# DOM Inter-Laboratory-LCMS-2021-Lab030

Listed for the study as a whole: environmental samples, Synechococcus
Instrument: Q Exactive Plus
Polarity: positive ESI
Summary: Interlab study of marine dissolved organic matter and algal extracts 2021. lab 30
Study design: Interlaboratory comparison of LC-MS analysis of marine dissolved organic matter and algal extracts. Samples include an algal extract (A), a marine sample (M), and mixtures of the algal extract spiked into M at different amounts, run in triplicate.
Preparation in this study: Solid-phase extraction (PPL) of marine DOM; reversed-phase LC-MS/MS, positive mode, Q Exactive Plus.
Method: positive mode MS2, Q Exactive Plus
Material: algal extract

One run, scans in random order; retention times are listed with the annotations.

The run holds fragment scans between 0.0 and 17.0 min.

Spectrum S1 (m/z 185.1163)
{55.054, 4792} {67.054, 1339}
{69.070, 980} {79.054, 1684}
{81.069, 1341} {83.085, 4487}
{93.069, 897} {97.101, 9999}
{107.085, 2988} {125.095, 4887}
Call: Level 3: related to the [M+H-H2O]+ ion of Azelaic acid, O=C(O)CCCCCCCC(=O)O, with +CH2 (+14.0157 Da). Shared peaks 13, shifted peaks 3. That gives C10H17O3+. Probably one more CH2 (methylated form or homolog); the site is not known. Treat the relationship as a lead only. RT = 507 s

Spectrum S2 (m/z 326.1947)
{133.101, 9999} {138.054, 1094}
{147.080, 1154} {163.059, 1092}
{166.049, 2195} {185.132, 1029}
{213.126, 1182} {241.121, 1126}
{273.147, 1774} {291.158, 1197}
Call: Composition C17H28NO5+; not identified further. RT = 459 s

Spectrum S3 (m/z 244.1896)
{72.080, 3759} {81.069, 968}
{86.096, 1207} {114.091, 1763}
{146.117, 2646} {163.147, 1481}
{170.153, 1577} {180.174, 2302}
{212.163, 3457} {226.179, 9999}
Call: Composition C13H26NO3+; not identified further. RT = 462 s

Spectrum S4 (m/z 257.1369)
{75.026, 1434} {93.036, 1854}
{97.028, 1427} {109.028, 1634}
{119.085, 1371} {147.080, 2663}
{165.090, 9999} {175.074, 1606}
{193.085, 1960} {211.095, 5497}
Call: Ion C13H21O5+, likely [M+H]+ of C13H20O5; structure open. RT = 460 s

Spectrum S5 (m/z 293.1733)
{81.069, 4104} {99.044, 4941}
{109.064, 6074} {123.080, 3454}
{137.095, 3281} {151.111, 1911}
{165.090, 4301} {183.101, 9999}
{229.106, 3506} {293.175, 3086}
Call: Composition C17H25O4+; not identified further. RT = 481 s

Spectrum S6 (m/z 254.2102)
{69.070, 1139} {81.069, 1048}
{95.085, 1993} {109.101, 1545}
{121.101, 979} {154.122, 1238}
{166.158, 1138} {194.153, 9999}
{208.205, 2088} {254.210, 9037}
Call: Composition C15H28NO2+; not identified further. RT = 496 s

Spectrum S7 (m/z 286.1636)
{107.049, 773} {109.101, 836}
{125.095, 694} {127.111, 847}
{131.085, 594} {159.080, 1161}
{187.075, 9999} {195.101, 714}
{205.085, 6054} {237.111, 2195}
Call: Ion C14H24NO5+, likely [M+NH4]+ of C14H20O5; structure open. RT = 455 s

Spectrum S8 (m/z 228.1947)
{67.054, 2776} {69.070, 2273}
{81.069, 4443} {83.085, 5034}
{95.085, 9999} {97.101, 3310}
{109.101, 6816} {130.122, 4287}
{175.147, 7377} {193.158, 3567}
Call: Composition C13H26NO2+; not identified further. Likely class: Fatty Acyls. RT = 510 s

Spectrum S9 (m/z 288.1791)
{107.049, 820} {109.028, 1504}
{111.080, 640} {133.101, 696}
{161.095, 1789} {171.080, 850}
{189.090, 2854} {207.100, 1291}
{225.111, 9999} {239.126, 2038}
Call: Composition C14H26NO5+; not identified further. RT = 508 s

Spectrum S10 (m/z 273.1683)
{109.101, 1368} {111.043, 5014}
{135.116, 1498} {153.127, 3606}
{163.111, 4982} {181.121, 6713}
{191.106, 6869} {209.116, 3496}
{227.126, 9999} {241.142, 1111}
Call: Ion C14H25O5+, likely [M+H]+ of C14H24O5; structure open. RT = 498 s

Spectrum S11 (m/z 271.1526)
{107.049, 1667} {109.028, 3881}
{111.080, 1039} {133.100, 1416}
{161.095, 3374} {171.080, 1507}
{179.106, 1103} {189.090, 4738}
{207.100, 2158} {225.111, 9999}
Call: Ion C14H23O5+, likely [M+H]+ of C14H22O5; structure open. RT = 508 s

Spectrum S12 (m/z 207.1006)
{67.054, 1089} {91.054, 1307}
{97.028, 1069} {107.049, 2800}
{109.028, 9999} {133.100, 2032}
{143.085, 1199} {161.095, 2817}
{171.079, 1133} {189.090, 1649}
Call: Composition C12H15O3+; not identified further. RT = 509 s

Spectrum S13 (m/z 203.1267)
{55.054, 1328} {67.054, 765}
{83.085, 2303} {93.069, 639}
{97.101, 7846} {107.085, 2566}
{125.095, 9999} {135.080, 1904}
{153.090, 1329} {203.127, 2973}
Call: Composition C10H19O4+; not identified further. Possibly formed in the source. RT = 507 s

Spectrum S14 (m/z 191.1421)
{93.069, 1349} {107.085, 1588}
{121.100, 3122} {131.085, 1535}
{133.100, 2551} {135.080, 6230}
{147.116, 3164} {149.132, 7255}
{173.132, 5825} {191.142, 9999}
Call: Composition C13H19O+; not identified further. RT = 486 s

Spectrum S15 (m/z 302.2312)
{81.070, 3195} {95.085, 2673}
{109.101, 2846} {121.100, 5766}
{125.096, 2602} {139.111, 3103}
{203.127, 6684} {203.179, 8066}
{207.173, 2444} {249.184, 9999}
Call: Ion C16H32NO4+, likely [M+NH4]+ of C16H28O4; structure open. RT = 463 s

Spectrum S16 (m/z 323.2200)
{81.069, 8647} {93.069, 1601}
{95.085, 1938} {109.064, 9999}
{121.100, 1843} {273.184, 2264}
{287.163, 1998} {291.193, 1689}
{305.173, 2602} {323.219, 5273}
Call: Composition C19H31O4+; not identified further. RT = 504 s

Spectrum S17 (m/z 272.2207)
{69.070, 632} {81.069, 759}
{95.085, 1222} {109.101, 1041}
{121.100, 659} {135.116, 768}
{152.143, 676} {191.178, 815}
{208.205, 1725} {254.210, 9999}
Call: Ion C15H30NO3+, likely [M+H]+ of C15H29NO3; structure open. RT = 495 s.
Structure candidates for C15H29NO3 [M+H]+, most likely first: 15-amino-15-oxopentadecanoic acid, NC(=O)CCCCCCCCCCCCCC(=O)O (in silico), p=16%; something else, p=84%

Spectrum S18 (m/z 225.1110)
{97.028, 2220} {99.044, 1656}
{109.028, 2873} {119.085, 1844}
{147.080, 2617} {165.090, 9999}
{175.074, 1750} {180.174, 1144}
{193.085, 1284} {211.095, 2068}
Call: Composition C12H17O4+; not identified further. RT = 460 s

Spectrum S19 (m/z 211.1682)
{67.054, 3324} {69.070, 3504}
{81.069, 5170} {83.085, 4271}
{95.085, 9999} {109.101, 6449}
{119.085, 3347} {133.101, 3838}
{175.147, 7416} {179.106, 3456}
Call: Composition C13H23O2+; not identified further. RT = 458 s

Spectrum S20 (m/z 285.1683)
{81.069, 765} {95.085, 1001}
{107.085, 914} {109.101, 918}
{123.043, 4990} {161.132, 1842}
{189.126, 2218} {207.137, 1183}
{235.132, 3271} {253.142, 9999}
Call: Ion C15H25O5+, likely [M+H]+ of C15H24O5; structure open. RT = 479 s

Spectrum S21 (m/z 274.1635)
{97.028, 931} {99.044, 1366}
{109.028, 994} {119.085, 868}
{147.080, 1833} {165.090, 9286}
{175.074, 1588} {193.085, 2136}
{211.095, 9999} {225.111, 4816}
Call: Composition C13H24NO5+; not identified further. RT = 460 s

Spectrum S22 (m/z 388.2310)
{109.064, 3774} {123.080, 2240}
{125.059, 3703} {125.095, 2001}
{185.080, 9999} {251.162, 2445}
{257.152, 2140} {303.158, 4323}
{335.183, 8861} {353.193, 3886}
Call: Ion C19H34NO7+, likely [M+NH4]+ of C19H30O7; structure open. RT = 466 s

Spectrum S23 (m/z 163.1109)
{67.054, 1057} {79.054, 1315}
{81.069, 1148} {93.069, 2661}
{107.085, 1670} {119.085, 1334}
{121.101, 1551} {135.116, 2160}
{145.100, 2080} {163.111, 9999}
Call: Composition C11H15O+; not identified further. RT = 500 s

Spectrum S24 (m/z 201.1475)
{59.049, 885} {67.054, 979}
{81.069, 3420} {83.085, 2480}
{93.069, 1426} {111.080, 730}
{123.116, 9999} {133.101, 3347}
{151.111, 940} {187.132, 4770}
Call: Ion C11H21O3+, likely [M+H]+ of C11H20O3; structure open. RT = 466 s.
Structure candidates for C11H20O3 [M+H]+, most likely first: Methyl 9-oxodecanoate, COC(=O)CCCCCCCC(C)=O, p=43%; methyl (2S,4S,6R)-2,4,6-trimethyl-7-oxoheptanoate, COC(=O)C(C)CC(C)CC(C)C=O, p=5%; something else, p=52%

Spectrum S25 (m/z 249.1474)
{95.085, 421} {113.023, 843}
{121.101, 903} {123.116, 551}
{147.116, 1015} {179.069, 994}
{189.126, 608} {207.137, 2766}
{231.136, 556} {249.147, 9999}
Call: Composition C15H21O3+; not identified further. RT = 485 s

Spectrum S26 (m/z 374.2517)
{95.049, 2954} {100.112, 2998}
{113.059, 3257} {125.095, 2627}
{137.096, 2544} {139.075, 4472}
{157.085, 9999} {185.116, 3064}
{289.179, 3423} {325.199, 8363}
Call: Composition C19H36NO6+; not identified further. RT = 467 s
